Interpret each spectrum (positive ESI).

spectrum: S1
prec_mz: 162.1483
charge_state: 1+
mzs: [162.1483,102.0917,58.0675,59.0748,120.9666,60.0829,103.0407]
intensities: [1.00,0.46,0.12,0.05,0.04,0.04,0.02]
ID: Ion formula C8H20NO2+; adduct and structure open. RT 23 s.
Peak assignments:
- 102.0917 C5H12NO+ (loss of C3H8O)
- 162.1483 C8H20NO2+ precursor
Structure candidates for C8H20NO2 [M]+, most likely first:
- CCCOC(O)C[N+](C)(C)C (in silico) (14%)
- CC(C)OC(O)C[N+](C)(C)C (in silico) (7%)
- 2,4-dihydroxypentyl(trimethyl)azanium, CC(O)CC(O)C[N+](C)(C)C (4%)
- other (75%)

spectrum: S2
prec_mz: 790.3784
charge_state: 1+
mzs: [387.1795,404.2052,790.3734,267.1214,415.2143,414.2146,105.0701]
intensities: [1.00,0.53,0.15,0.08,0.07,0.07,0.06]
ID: Ion formula C44H56NO12+; adduct and structure open. Another ion of the same compound would help confirm this. RT 34 s.
Peak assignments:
- 105.0701 C8H9+
- 267.1214 C14H19O5+
- 387.1795 C22H27O6+
- 404.2052 C22H30NO6+
- 414.2146 C20H32NO8+
- 790.3734 C44H56NO12+ precursor

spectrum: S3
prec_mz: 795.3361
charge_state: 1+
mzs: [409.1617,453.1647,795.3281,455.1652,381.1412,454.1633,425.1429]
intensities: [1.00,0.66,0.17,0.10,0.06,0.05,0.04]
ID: Ion formula C44H52NaO12+; adduct and structure open. RT 35 s.
Peak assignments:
- 381.1412 C15H25O11+
- 453.1647 C27H26NaO5+
- 455.1652 C23H28NaO8+
- 795.3281 C44H52NaO12+ precursor

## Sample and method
This injection: method: positive ion mode; run type: pooled QC
Data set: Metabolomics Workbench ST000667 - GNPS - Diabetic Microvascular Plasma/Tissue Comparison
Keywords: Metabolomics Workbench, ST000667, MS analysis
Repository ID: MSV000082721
